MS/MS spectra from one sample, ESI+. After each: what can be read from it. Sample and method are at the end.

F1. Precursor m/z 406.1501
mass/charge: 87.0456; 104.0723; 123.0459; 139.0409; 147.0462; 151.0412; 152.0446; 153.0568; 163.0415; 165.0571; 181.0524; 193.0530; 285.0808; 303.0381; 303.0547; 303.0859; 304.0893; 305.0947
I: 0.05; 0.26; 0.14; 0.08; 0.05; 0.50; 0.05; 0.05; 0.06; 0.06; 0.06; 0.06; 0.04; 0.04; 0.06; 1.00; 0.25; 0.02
C20H24NO8+; most likely C20H23NO8 as [M+H]+. No structure assigned. Class: Flavonoids. (p = 0.95). It comes off at 90 s.
Ranked candidates for C20H23NO8 [M+H]+: 0.20 O=C(O)CCCNCc1c(O)cc(O)c2c1OC(c1ccc(O)c(O)c1)C(O)C2 (in silico); 0.80 none of these

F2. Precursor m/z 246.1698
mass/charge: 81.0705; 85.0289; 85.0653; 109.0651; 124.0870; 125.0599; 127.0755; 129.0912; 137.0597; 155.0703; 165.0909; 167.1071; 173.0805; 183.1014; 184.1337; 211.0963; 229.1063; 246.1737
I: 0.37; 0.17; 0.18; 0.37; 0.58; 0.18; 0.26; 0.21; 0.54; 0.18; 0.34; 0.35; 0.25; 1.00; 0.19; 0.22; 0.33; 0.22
Composition C12H24NO4+; not identified further. (p = 0.96). It comes off at 90 s.

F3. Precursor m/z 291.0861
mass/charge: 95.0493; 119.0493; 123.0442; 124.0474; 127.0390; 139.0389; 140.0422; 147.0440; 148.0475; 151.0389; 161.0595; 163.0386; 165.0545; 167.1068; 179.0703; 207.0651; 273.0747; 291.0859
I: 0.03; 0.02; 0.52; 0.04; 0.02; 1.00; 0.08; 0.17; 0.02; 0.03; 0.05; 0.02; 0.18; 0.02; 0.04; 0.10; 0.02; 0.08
Neutral formula C15H14O6 ([M+H]+); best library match epicatechin, SMILES c1cc(C2Oc3cc(O)cc(O)c3CC2O)cc(O)c1O. Alternative with the same formula: 3`,4,4`,5,7-Pentahydroxyflavan (Oc1cc(O)c2c(c1)OC(c1ccc(O)c(O)c1)CC2O). It comes off at 90 s.

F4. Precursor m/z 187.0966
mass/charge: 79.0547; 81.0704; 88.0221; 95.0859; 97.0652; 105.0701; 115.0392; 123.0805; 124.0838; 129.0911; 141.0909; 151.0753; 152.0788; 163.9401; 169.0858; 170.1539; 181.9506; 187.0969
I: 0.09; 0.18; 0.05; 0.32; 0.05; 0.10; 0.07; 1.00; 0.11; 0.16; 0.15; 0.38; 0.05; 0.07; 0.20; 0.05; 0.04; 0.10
Composition C9H15O4+; not identified further. (p = 1.00). It comes off at 91 s.

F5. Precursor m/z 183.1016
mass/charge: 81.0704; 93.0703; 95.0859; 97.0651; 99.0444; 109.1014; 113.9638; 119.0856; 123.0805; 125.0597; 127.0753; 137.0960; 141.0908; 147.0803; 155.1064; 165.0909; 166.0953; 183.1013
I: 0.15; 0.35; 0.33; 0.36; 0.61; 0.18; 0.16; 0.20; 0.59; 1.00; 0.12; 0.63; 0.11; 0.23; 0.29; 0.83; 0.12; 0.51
Composition C10H15O3+; not identified further. May be an in-source fragment. (p = 1.00). It comes off at 91 s.

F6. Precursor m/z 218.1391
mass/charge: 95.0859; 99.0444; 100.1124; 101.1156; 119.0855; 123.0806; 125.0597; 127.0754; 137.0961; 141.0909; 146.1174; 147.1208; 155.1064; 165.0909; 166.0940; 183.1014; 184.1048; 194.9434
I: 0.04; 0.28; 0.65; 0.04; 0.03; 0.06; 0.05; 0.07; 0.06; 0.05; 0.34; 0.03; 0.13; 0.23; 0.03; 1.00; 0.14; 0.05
Composition C10H20NO4+; not identified further. (p = 1.00). It comes off at 91 s.

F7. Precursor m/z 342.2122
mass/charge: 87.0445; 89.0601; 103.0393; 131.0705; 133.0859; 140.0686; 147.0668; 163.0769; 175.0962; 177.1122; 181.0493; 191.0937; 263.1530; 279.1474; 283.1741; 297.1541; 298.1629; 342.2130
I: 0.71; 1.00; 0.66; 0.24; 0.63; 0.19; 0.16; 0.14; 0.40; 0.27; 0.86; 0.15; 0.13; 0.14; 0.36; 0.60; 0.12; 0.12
C14H32NO8+; most likely C14H28O8 as [M+NH4]+. No structure assigned. (p = 0.92). It comes off at 92 s.

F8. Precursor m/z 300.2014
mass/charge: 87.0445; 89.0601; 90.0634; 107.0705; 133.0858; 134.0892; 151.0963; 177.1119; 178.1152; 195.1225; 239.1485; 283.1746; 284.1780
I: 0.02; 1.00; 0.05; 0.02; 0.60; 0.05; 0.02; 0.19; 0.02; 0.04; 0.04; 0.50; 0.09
Fragment formulas: 283.1746 C12H27O7+, 195.1225 C8H19O5+, 133.0858 C6H13O3+, 89.0601 C4H9O2+. [M+NH4]+ of C12H26O7: Hexaethylene glycol, OCCOCCOCCOCCOCCOCCO. (p = 0.94). It comes off at 92 s.
Ranked candidates for C12H26O7 [M+NH4]+: 0.94 Hexaethylene glycol, OCCOCCOCCOCCOCCOCCO; 0.06 none of these

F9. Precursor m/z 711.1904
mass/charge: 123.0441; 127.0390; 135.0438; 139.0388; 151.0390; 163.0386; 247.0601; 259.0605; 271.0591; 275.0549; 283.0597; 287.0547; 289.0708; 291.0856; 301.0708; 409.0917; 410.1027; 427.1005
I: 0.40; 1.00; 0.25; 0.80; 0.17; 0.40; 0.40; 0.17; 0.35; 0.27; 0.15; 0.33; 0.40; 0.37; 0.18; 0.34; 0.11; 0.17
C35H35O16+; most likely C35H34O16 as [M+H]+. No structure assigned. Class: Flavonoids. (p = 0.98). It comes off at 92 s.
Ranked candidates for C35H34O16 [M+H]+: 0.16 Oc1cc(O)c2c(c1)OC(c1ccc(O)c(O)c1)C(OC1OCC(O)C(O)C1O)C2c1c(O)cc(O)c2c1OC(c1ccc(O)c(O)c1)C(O)C2 (in silico); 0.06 Oc1cc(O)c2c(c1)OC(c1ccc(O)c(O)c1)C(O)C2c1c(OC2OCC(O)C(O)C2O)cc(O)c2c1OC(c1ccc(O)c(O)c1)C(O)C2; 0.78 none of these

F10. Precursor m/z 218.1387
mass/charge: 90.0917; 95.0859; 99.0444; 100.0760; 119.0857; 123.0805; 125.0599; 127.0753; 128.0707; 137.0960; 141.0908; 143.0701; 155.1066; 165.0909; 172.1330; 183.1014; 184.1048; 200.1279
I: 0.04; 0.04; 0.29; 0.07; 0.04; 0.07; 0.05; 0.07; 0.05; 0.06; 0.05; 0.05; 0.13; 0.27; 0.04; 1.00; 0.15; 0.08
Main product ions: 183.1014 C10H15O3+, 165.0909 C10H13O2+, 155.1066 C9H15O2+, 99.0444 C5H7O2+. Composition C10H20NO4+; not identified further. (p = 1.00). It comes off at 97 s.

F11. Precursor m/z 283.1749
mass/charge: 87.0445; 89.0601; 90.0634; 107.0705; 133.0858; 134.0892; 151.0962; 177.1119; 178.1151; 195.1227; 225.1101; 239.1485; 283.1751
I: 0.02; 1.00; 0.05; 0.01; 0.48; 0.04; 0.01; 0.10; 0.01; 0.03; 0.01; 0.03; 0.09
[M+H]+, C12H26O7, OCCOCCOCCOCCOCCOCCO, Hexaethylene glycol [level 2]. (Organic oxygen compounds / Organooxygen compounds). It comes off at 98 s.

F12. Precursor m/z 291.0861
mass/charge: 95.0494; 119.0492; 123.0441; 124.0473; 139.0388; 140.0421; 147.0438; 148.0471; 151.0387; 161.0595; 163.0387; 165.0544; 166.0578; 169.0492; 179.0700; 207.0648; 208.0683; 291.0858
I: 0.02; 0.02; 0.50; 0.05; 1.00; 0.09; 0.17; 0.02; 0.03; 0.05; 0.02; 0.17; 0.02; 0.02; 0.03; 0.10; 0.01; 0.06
epicatechin, C15H14O6, [M+H]+, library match (level 2). SMILES Oc1cc(O)c2c(c1)OC(c1ccc(O)c(O)c1)C(O)C2 Ambiguous: 3`,4,4`,5,7-Pentahydroxyflavan (Oc1cc(O)c2c(c1)OC(c1ccc(O)c(O)c1)CC2O) fits too. Belongs to Flavonoids. It comes off at 102 s.

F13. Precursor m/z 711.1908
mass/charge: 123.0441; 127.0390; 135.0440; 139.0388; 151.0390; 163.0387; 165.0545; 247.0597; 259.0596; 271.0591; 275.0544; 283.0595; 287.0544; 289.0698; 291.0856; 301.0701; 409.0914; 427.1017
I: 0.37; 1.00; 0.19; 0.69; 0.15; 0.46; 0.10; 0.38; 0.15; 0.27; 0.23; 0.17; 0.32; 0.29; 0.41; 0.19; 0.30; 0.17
Fragment formulas: 291.0856 C15H15O6+, 163.0387 C9H7O3+, 139.0388 C7H7O3+, 127.0390 C6H7O3+. C35H35O16+; most likely C35H34O16 as [M+H]+. No structure assigned. (p = 0.98). It comes off at 104 s.
Ranked candidates for C35H34O16 [M+H]+: 0.16 Oc1cc(O)c2c(c1)OC(c1ccc(O)c(O)c1)C(OC1OCC(O)C(O)C1O)C2c1c(O)cc(O)c2c1OC(c1ccc(O)c(O)c1)C(O)C2 (in silico); 0.06 Oc1cc(O)c2c(c1)OC(c1ccc(O)c(O)c1)C(O)C2c1c(OC2OCC(O)C(O)C2O)cc(O)c2c1OC(c1ccc(O)c(O)c1)C(O)C2; 0.78 none of these

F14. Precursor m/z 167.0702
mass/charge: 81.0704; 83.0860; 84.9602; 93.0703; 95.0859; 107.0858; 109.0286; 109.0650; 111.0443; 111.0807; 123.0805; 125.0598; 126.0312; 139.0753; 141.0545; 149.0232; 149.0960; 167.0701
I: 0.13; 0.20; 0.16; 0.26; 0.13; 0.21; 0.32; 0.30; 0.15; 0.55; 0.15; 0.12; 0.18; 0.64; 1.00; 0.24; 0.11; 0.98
Composition C9H11O3+; not identified further. May be an in-source fragment. (p = 1.00). It comes off at 106 s.

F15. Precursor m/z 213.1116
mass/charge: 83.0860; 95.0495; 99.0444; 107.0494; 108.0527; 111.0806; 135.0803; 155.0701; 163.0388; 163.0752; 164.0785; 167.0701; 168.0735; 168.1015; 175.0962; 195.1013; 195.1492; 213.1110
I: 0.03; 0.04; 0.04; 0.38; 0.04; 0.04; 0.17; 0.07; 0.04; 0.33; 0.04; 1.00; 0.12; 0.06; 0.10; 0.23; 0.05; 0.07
Composition C11H17O4+; not identified further. Class: Phenols. (p = 1.00). It comes off at 107 s.

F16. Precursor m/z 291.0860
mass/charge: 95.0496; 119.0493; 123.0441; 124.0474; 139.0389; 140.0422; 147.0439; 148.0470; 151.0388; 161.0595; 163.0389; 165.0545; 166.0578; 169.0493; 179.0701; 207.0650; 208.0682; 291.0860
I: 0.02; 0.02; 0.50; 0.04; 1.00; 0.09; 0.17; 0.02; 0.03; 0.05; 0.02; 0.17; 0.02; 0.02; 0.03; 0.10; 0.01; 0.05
Neutral formula C15H14O6 ([M+H]+); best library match epicatechin, SMILES Oc1cc(O)c2c(c1)OC(c1ccc(O)c(O)c1)C(O)C2. Could also be 3`,4,4`,5,7-Pentahydroxyflavan (Oc1cc(O)c2c(c1)OC(c1ccc(O)c(O)c1)CC2O). Co-elutes with F13, which gives this ion as a fragment: possibly formed in the source. It comes off at 107 s.

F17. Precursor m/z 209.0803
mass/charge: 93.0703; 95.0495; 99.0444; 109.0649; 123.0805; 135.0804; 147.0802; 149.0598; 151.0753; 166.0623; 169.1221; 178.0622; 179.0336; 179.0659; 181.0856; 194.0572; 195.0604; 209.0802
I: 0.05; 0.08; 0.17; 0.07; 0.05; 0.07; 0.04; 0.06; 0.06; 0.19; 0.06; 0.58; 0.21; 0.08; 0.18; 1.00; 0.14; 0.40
Tentative composition C11H13O4+. (p = 0.88). It comes off at 109 s.

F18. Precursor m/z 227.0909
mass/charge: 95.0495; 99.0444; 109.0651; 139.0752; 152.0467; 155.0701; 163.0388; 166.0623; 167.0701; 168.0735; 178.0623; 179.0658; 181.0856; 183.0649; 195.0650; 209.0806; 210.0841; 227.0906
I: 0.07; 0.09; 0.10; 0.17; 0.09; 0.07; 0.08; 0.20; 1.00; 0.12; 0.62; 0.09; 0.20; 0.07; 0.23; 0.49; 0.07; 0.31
Composition C11H15O5+; not identified further. (p = 1.00). It comes off at 111 s.

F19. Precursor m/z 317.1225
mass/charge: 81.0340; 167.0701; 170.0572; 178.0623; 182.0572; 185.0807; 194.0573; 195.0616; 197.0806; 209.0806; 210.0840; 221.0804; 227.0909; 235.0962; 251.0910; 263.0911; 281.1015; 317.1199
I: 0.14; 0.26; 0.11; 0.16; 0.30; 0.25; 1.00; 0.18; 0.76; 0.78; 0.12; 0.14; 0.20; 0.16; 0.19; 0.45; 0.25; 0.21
C14H21O8+; most likely C14H20O8 as [M+H]+. No structure assigned. (p = 0.97). It comes off at 114 s.

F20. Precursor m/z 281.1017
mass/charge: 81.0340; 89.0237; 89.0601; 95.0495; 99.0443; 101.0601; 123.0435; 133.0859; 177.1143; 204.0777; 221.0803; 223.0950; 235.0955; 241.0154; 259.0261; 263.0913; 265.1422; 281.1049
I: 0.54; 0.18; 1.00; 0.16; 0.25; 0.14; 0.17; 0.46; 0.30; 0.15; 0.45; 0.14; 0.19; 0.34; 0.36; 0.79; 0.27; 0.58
Assigned ions: 263.0913 C14H15O5+, 89.0601 C4H9O2+. Composition C14H17O6+; not identified further. (p = 0.99). It comes off at 115 s.

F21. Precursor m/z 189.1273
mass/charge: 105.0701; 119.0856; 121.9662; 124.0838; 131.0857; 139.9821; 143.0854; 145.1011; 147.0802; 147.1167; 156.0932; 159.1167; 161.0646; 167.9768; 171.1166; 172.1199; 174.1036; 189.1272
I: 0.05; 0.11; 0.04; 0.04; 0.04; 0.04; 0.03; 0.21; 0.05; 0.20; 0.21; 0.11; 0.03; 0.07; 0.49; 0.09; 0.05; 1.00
Composition C13H17O+; not identified further. (p = 1.00). It comes off at 115 s.

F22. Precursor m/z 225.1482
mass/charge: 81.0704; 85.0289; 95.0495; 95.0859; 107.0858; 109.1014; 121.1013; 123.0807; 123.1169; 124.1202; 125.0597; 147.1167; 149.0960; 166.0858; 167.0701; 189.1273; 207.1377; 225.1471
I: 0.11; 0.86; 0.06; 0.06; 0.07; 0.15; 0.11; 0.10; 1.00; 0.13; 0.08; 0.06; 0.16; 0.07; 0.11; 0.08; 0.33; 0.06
Fragments: 207.1377 C13H19O2+, 123.1169 C9H15+, 85.0289 C4H5O2+. Composition C13H21O3+; not identified further. (p = 1.00). It comes off at 116 s.

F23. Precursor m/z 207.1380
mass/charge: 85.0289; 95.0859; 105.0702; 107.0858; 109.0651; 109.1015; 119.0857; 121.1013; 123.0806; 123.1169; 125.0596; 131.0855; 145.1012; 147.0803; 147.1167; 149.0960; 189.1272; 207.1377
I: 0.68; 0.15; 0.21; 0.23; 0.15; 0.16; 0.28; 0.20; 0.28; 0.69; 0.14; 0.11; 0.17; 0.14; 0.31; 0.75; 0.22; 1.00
Composition C13H19O2+; not identified further. (p = 0.99). It comes off at 117 s.

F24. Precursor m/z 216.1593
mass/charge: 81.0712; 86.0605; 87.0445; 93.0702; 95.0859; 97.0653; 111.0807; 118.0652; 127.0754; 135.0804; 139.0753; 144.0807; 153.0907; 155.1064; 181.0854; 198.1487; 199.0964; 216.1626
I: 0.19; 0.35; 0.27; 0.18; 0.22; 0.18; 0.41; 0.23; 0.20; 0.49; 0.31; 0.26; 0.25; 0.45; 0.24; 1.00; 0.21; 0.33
C11H22NO3+; most likely C11H21NO3 as [M+H]+. No structure assigned. (p = 0.84). It comes off at 120 s.

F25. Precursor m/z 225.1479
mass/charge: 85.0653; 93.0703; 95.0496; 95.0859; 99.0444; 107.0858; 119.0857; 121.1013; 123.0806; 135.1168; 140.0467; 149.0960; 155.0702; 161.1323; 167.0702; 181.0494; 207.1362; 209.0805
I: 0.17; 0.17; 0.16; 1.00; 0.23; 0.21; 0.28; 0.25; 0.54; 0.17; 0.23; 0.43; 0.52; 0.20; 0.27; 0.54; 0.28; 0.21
C13H21O3+; most likely C13H20O3 as [M+H]+. No structure assigned. (p = 0.96). It comes off at 122 s.

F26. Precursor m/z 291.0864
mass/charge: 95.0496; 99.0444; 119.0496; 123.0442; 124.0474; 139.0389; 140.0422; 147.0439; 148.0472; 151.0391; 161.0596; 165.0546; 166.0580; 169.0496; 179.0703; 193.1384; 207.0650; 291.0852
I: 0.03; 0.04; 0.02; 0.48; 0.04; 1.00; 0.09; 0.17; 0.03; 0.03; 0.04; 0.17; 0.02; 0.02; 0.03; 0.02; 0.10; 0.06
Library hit: epicatechin; C15H14O6; [M+H]+; Oc1cc(O)c2c(c1)OC(c1ccc(O)c(O)c1)C(O)C2. The isomer 3`,4,4`,5,7-Pentahydroxyflavan (Oc1cc(O)c2c(c1)OC(c1ccc(O)c(O)c1)CC2O) fits about as well. Class: Flavonoids. It comes off at 123 s.

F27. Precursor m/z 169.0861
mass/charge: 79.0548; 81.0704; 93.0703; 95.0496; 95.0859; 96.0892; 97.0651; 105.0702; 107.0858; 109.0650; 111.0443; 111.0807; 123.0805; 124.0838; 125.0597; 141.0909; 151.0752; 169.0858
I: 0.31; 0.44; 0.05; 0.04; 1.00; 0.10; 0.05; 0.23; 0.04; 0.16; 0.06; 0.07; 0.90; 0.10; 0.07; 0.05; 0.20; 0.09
Assigned ions: 151.0752 C9H11O2+, 109.0650 C7H9O+, 105.0702 C8H9+, 95.0859 C7H11+, 81.0704 C6H9+, 79.0548 C6H7+. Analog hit: Terrein | CCCC1CC(=O)C(=O)C1=O | [M+H]+ | delta +14.0157 | +CH2. Ion C9H13O3+, neutral C9H12O3. Most simply one more CH2 (methylated form or homolog), position undetermined. The link is tentative. It comes off at 125 s.

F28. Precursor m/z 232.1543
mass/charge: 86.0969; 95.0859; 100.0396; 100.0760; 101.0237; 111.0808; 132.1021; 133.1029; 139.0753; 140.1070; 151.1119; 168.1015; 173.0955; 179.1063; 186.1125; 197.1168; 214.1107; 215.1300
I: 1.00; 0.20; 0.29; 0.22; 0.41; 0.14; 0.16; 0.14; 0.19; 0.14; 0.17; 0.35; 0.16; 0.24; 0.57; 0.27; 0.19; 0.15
Fragments: 186.1125 C9H16NO3+, 101.0237 C4H5O3+, 86.0969 C5H12N+. Composition C11H22NO4+; not identified further. (p = 0.99). It comes off at 126 s.

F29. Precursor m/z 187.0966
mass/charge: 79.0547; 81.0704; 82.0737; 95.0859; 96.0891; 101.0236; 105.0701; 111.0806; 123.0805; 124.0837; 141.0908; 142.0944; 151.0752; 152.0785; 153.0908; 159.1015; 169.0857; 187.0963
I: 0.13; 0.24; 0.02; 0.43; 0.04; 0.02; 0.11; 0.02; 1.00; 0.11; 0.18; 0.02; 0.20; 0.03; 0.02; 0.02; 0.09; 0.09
Composition C9H15O4+; not identified further. (p = 1.00). It comes off at 126 s.

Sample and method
Listed for the study as a whole: Homo sapiens, environmental samples
MS platform: Orbitrap (Q-Exactive)
Preparation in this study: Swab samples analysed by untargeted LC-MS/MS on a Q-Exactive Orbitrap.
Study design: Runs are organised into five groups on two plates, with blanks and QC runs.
Material: swab
MassIVE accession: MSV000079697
